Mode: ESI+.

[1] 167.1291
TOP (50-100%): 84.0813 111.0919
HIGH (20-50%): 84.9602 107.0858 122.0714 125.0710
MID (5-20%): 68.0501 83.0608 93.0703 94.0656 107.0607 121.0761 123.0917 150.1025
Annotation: The ion is C8H15N4+. Estimated probability 0.99. Retention 2.1 min.
Fragment ions: 150.1025: C8H12N3+; 123.0917: C7H11N2+; 122.0714: C6H8N3+; 121.0761: C7H9N2+; 111.0919: C6H11N2+; 107.0607: C6H7N2+; 94.0656: C6H8N+; 84.0813: C5H10N+; 83.0608: C4H7N2+; 68.0501: C4H6N+

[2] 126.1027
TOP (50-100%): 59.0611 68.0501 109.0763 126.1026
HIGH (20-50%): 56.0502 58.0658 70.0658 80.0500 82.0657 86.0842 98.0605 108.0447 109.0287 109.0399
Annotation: Ion C6H12N3+, likely [M+H]+ of C6H11N3; structure open. Estimated probability 0.94. Retention 2.1 min.
Fragment ions: 126.1026: precursor; 109.0763: C6H9N2+; 82.0657: C5H8N+; 80.0500: C5H6N+; 70.0658: C4H8N+; 68.0501: C4H6N+; 59.0611: C2H7N2+; 58.0658: C3H8N+; 56.0502: C3H6N+

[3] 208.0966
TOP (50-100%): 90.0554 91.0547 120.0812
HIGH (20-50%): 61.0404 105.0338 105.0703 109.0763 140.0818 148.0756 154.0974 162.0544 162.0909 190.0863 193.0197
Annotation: Ion C11H14NO3+, likely [M+H]+ of C11H13NO3; structure open. Estimated probability 0.87. Retention 2.1 min.
Fragment ions: 190.0863: C11H12NO2+; 162.0909: C10H12NO+; 162.0544: C9H8NO2+; 148.0756: C9H10NO+; 120.0812: C8H10N+; 105.0703: C8H9+; 105.0338: C7H5O+; 91.0547: C7H7+; 90.0554: C3H8NO2+

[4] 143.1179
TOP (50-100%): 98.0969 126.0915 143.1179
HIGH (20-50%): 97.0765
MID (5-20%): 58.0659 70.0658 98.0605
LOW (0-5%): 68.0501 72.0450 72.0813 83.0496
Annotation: Ion C7H15N2O+, likely [M+H]+ of C7H14N2O; structure open. Estimated probability 0.73. Retention 2.1 min.
Fragment ions: 143.1179: precursor; 126.0915: C7H12NO+; 98.0969: C6H12N+; 98.0605: C5H8NO+; 97.0765: C5H9N2+; 83.0496: C5H7O+; 72.0813: C4H10N+; 72.0450: C3H6NO+; 70.0658: C4H8N+; 68.0501: C4H6N+; 58.0659: C3H8N+

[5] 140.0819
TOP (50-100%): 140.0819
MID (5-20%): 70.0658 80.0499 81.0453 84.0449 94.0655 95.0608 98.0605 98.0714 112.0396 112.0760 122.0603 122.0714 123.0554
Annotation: The ion is C6H10N3O+. Estimated probability 0.99. Retention 2.1 min.
Fragment ions: 140.0819: precursor; 123.0554: C6H7N2O+; 122.0714: C6H8N3+; 98.0714: C4H8N3+; 98.0605: C5H8NO+; 95.0608: C5H7N2+; 84.0449: C4H6NO+; 81.0453: C4H5N2+; 80.0499: C5H6N+; 70.0658: C4H8N+

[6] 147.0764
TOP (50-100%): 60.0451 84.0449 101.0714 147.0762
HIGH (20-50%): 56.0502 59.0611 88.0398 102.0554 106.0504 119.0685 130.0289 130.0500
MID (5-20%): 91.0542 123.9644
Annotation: Ion C5H11N2O3+, likely [M+H]+ of C5H10N2O3; structure open. Class: Carboxylic acids and derivatives. Estimated probability 0.80. Retention 2.1 min.
Fragment ions: 147.0762: precursor; 130.0500: C5H8NO3+; 106.0504: C3H8NO3+; 102.0554: C4H8NO2+; 101.0714: C4H9N2O+; 88.0398: C3H6NO2+; 84.0449: C4H6NO+; 60.0451: C2H6NO+; 59.0611: C2H7N2+; 56.0502: C3H6N+

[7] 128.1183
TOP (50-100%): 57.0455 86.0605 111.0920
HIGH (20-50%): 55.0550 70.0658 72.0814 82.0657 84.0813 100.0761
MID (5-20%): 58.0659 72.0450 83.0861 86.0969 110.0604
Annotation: The ion is C6H14N3+. Estimated probability 1.00. Retention 2.2 min.
Fragment ions: 111.0920: C6H11N2+; 86.0969: C5H12N+; 84.0813: C5H10N+; 82.0657: C5H8N+; 72.0814: C4H10N+; 70.0658: C4H8N+; 58.0659: C3H8N+; 57.0455: C2H5N2+; 55.0550: C4H7+

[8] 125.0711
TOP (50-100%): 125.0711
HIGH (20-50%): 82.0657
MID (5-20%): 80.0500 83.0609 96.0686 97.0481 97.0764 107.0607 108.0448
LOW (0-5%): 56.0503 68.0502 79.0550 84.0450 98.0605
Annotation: The ion is C6H9N2O+. Estimated probability 1.00. Retention 2.1 min.
Fragment ions: 125.0711: precursor; 108.0448: C6H6NO+; 107.0607: C6H7N2+; 98.0605: C5H8NO+; 97.0764: C5H9N2+; 84.0450: C4H6NO+; 83.0609: C4H7N2+; 82.0657: C5H8N+; 80.0500: C5H6N+; 68.0502: C4H6N+; 56.0503: C3H6N+

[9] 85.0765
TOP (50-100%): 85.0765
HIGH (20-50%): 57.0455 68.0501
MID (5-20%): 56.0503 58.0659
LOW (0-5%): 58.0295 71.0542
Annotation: The ion is C4H9N2+. Estimated probability 1.00. Retention 2.1 min.
Structure candidates for C4H8N2 [M+H]+, most likely first: 4-aminobutanenitrile, N#CCCCN: 6%; 2-methylpropane-1,3-diimine, CC(C=N)C=N: 4%; none of these: 90%
Fragment ions: 85.0765: precursor; 68.0501: C4H6N+; 58.0659: C3H8N+; 57.0455: C2H5N2+; 56.0503: C3H6N+

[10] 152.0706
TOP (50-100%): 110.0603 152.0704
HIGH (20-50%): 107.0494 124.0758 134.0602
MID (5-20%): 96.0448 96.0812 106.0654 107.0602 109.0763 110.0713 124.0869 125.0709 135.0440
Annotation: The ion is C8H10NO2+. Estimated probability 1.00. Retention 2.1 min.
Fragment ions: 152.0704: precursor; 135.0440: C8H7O2+; 134.0602: C8H8NO+; 124.0758: C7H10NO+; 110.0603: C6H8NO+; 107.0494: C7H7O+; 106.0654: C7H8N+; 96.0812: C6H10N+; 96.0448: C5H6NO+

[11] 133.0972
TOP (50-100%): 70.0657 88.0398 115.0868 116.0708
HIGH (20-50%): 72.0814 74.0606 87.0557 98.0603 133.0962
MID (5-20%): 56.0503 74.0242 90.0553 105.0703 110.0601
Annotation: Ion C5H13N2O2+, likely [M+H]+ of C5H12N2O2; structure open. Estimated probability 0.82. Retention 2.1 min.
Fragment ions: 133.0962: precursor; 116.0708: C5H10NO2+; 115.0868: C5H11N2O+; 98.0603: C5H8NO+; 90.0553: C3H8NO2+; 88.0398: C3H6NO2+; 87.0557: C3H7N2O+; 74.0606: C3H8NO+; 74.0242: C2H4NO2+; 72.0814: C4H10N+; 70.0657: C4H8N+; 56.0503: C3H6N+

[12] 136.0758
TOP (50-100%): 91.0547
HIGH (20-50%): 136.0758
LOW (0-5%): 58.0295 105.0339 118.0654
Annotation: The ion is C8H10NO+. Class: Benzene and substituted derivatives. Estimated probability 1.00. Retention 2.2 min.
Fragment ions: 136.0758: precursor; 118.0654: C8H8N+; 105.0339: C7H5O+; 91.0547: C7H7+; 58.0295: C2H4NO+

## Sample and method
MS platform: Q Exactive Plus
Material: carnitine standard
Run type: standard
Method: positive mode, Q Exactive Plus
Dataset: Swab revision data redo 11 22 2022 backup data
